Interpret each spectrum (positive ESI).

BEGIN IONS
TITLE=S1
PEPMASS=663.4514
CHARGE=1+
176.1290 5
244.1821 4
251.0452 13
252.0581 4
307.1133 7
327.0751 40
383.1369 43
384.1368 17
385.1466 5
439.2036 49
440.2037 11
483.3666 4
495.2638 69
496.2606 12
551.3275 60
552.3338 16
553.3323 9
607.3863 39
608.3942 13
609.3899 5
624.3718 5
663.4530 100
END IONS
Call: [M+H]+ of C42H63O4P. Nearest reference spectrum Tris(2,4-di-tert-butylphenyl)phosphate, CC(C)(C)c1cc(C(C)(C)C)ccc1OP(=O)(Oc1ccc(C(C)(C)C)cc1C(C)(C)C)Oc1ccc(C(C)(C)C)cc1C(C)(C)C; the fit is partial, so an isomer is as likely. (Organic acids and derivatives > Organic phosphoric acids and derivatives). RT 9.2 min.
Fragment ions: m/z 327.0751 C18H16O4P+ | m/z 383.1369 C22H24O4P+ | m/z 439.2036 C26H32O4P+ | m/z 495.2638 C30H40O4P+ | m/z 551.3275 C34H48O4P+ | m/z 663.4530 C42H64O4P+ precursor

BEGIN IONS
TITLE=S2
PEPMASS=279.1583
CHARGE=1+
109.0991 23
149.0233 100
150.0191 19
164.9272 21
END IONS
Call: Ion C16H23O4+, likely [M+H]+ of C16H22O4; structure open. Class: Benzene and substituted derivatives. Confidence 0.92. RT 6.3 min.
Structure candidates for C16H22O4 [M+H]+, most likely first: 30% Dibutyl phthalate, CCCCOC(=O)c1ccccc1C(=O)OCCCC | 4% Diisobutyl phthalate, CC(C)COC(=O)c1ccccc1C(=O)OCC(C)C | 66% other
Fragment ions: m/z 109.0991 C8H13+ | m/z 149.0233 C8H5O3+

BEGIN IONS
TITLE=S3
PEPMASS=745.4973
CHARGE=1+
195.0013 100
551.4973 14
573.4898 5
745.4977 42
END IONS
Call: Ion C38H75NaO10P+, likely [M+Na]+ of C38H75O10P; structure open. Class: Glycerophospholipids. Confidence 0.96. RT 9.2 min.
Fragment ions: m/z 195.0013 C3H9NaO6P+ | m/z 573.4898 C37H65O4+ | m/z 745.4977 C38H75NaO10P+ precursor

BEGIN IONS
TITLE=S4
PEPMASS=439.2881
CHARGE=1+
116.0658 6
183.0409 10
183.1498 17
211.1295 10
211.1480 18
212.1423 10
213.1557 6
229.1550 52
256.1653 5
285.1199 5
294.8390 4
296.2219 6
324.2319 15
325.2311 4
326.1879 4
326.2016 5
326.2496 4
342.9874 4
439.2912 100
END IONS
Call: Ion C22H39N4O5+, likely [M+H]+ of C22H38N4O5; structure open. Class: Polypeptides. Confidence 0.92. RT 3.0 min.
Structure candidates for C22H38N4O5 [M+H]+, most likely first: 7% CCC(C)C(N)C(=O)N1CCCC1C(=O)NC(CC(C)C)C(=O)N1CCCC1C(=O)O (in silico) | 6% CC(C)CC(N)C(=O)N1CCCC1C(=O)NC(CC(C)C)C(=O)N1CCCC1C(=O)O (in silico) | 4% CCC(C)C(NC(=O)C1CCCN1C(=O)C(N)CC(C)C)C(=O)N1CCCC1C(=O)O (in silico) | 83% other
Fragment ions: m/z 183.0409 C7H7N2O4+ | m/z 183.1498 C10H19N2O+ | m/z 211.1295 C7H19N2O5+ | m/z 211.1480 C16H19+ | m/z 212.1423 C15H18N+ | m/z 229.1550 C11H21N2O3+ | m/z 256.1653 C12H22N3O3+ | m/z 285.1199 C11H17N4O5+ | m/z 296.2219 C17H30NO3+ | m/z 326.1879 C19H24N3O2+ | m/z 439.2912 C22H39N4O5+ precursor

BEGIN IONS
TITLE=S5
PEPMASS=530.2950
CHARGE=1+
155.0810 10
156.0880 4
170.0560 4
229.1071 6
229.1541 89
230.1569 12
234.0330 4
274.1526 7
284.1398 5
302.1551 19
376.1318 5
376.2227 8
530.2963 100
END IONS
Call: Ion C27H40N5O6+, likely [M+H]+ of C27H39N5O6; structure open. Class: Polypeptides. Confidence 0.96. RT 3.2 min.
Structure candidates for C27H39N5O6 [M+H]+, most likely first: 45% CCC(C)C(NC(=O)C1CCCN1C(=O)C(Cc1ccccc1)NC(=O)C1CCCN1C(=O)CN)C(=O)O | 14% CC(C)CC(NC(=O)C1CCCN1C(=O)C(Cc1ccccc1)NC(=O)C1CCCN1C(=O)CN)C(=O)O | 41% other
Fragment ions: m/z 155.0810 C7H11N2O2+ | m/z 156.0880 C5H10N5O+ | m/z 170.0560 C6H8N3O3+ | m/z 229.1541 C11H21N2O3+ | m/z 530.2963 C27H40N5O6+ precursor

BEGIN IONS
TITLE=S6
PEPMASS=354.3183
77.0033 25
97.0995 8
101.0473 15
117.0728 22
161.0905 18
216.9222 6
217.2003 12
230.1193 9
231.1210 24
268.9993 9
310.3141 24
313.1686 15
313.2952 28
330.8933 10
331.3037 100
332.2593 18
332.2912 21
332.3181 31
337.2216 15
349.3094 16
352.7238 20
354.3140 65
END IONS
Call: Not annotated. RT 7.9 min.

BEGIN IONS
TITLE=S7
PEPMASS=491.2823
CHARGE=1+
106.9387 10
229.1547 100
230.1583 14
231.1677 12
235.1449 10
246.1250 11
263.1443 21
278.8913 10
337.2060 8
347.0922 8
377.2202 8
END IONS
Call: Ion C25H39N4O6+, likely [M+H]+ of C25H38N4O6; structure open. Class: Carboxylic acids and derivatives. Confidence 0.92. RT 2.8 min.
Structure candidates for C25H38N4O6 [M+H]+, most likely first: 46% tyrosyl-l-valyl-l-prolyl-l-leucine, CC(C)CC(NC(=O)C1CCCN1C(=O)C(NC(=O)C(N)Cc1ccc(O)cc1)C(C)C)C(=O)O | 9% CCC(C)C(NC(=O)C1CCCN1C(=O)C(NC(=O)C(N)Cc1ccc(O)cc1)C(C)C)C(=O)O (in silico) | 45% other
Fragment ions: m/z 229.1547 C11H21N2O3+ | m/z 231.1677 C11H23N2O3+ | m/z 263.1443 C19H19O+ | m/z 337.2060 C13H29N4O6+

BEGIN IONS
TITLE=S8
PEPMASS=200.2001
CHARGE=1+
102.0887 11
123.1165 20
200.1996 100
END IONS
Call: Composition C12H26NO+; not identified further. Confidence 0.92. RT 5.6 min.
Fragment ions: m/z 123.1165 C9H15+ (loss of C3H11NO) | m/z 200.1996 C12H26NO+ precursor

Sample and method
Source: Staphylococcus aureus
Acquired on: maXis
Study design: Staphylococcus aureus isolates were obtained from patients with atopic dermatitis, from lesional and nonlesional skin sites. Extracts were analysed by LC-MS/MS to profile the metabolites of the isolates.
Extract: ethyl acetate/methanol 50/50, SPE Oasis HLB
Material: bacterial isolate extract
Clinical group: atopic dermatitis
Project: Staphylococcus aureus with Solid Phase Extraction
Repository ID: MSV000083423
